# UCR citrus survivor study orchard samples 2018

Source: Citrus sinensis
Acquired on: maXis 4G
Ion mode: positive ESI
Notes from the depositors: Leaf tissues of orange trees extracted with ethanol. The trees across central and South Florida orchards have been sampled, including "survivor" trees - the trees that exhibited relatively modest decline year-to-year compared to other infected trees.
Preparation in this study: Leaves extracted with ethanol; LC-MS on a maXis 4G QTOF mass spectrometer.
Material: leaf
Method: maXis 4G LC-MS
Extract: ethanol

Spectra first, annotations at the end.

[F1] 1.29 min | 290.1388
144.081:9[C10H10N+ (loss of C6H10O4)] 172.075:14[C11H10NO+ (loss of C5H10O3)] 200.070:10[C12H10NO2+ (loss of C4H10O2)] 202.086:33[C12H12NO2+ (loss of C4H8O2)] 203.090:3 216.102:5[C13H14NO2+ (loss of C3H6O2)] 230.118:41[C14H16NO2+ (loss of C2H4O2)] 231.121:6 272.129:15[C16H18NO3+ (loss of H2O)] 290.139:100[C16H20NO4+ precursor]
[F2] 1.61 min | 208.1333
91.055:2[C7H7+ (loss of C5H11NO2)] 119.049:4[C8H7O+ (loss of C4H11NO)] 121.065:18[C8H9O+ (loss of C4H9NO)] 122.067:2 135.081:1[C9H11O+ (loss of C3H7NO)] 147.043:1 149.060:1[C9H9O2+ (loss of C3H9N)] 175.040:1 198.069:3 208.133:100[C12H18NO2+ precursor]
[F3] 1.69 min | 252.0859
88.039:27[C3H6NO2+ (loss of C9H8O3)] 91.054:42[C7H7+ (loss of C5H7NO5)] 92.057:5 116.034:15[C4H6NO3+ (loss of C8H8O2)] 134.045:100[C4H8NO4+ (loss of C8H6O)] 177.055:5 206.081:6[C11H12NO3+ (loss of CH2O2)] 234.078:10 252.085:11[C12H14NO5+ precursor]
[F4] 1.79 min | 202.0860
115.055:11[C9H7+ (loss of C3H5NO2)] 143.072:5 144.082:47[C10H10N+ (loss of C2H2O2)] 145.088:5 146.097:3[C10H12N+ (loss of C2O2)] 172.075:47[C11H10NO+ (loss of CH2O)] 173.078:2 174.090:4 186.059:2 202.087:100[C12H12NO2+ precursor]
[F5] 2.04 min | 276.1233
130.065:18[C9H8N+ (loss of C6H10O4)] 144.081:12[C10H10N+ (loss of C5H8O4)] 172.077:11 188.070:45[C11H10NO2+ (loss of C4H8O2)] 202.086:24[C12H12NO2+ (loss of C3H6O2)] 216.102:60[C13H14NO2+ (loss of C2H4O2)] 256.134:14 258.113:23[C15H16NO3+ (loss of H2O)] 274.144:19 276.124:100[C15H18NO4+ precursor]
[F6] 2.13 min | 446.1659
133.049:6[C5H9O4+] 134.060:53[C8H8NO+] 135.064:8 152.071:100[C8H10NO2+] 153.074:10 430.182:4
[F7] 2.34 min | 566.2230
105.033:26[C7H5O+] 224.107:100[C15H14NO+] 225.110:17 242.118:56[C15H16NO2+] 243.121:11
[F8] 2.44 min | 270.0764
170.060:3[C11H8NO+ (loss of C4H4O3)] 171.067:5[C11H9NO+•] 182.060:3[C12H8NO+ (loss of C3H4O3)] 199.062:10[C12H9NO2+•] 210.056:2[C13H8NO2+ (loss of C2H4O2)] 227.059:12[C13H9NO3+•] 228.060:2 240.066:3[C14H10NO3+ (loss of CH2O)] 242.082:6[C14H12NO3+ (loss of CO)] 270.077:100[C15H12NO4+ precursor]

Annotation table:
F1 (290.1388): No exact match. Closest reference: Dubinidine, COc1c2c(nc3ccccc13)OC(C(C)(O)CO)C2 ([M+H]+ 276.1230), shifted by +14.0157 (+CH2). Likely C16H19NO4, observed as [M+H]+. Likely change: one more CH2 (methylated form or homolog). The scaffold is a hypothesis.
F2 (208.1333): Composition C12H18NO2+; not identified further.
F3 (252.0859): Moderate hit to Phenylacetylaspartic acid, O=C(O)CC(NC(=O)Cc1ccccc1)C(=O)O; C12H13NO5 as [M+H]+. The formula is firmer than the structure.
F4 (202.0860): Composition C12H12NO2+; not identified further. (p = 0.99)
F5 (276.1233): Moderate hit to Dubinidine, COc1c2c(nc3ccccc13)OC(C(C)(O)CO)C2; C15H17NO4 as [M+H]+. The formula is firmer than the structure. (Organoheterocyclic compounds > Quinolines and derivatives)
F6 (446.1659): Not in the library, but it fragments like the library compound (NC(=O)C(OC1OC(COC2OC(CO)C(O)C(O)C2O)C(O)C(O)C1O)c1ccccc1) offset by -30.0106 = -CH2O. Formula C19H27NO11, [M+H]+. The link is tentative.
F7 (566.2230): Composition C27H36NO12+; not identified further. (p = 0.92)
F8 (270.0764): Likely formula C15H11NO4 ([M+H]+, ion C15H12NO4+).
Candidates for C15H11NO4 [M+H]+, with the chance of each: 8% 2-methoxy-5-methyl-10H-acridine-1,4,9-trione, COC1=CC(=O)c2[nH]c3c(C)cccc3c(=O)c2C1=O | 5% COC1=CC(=O)c2c(c(=O)c3ccccc3n2C)C1=O (in silico) | 87% none of these
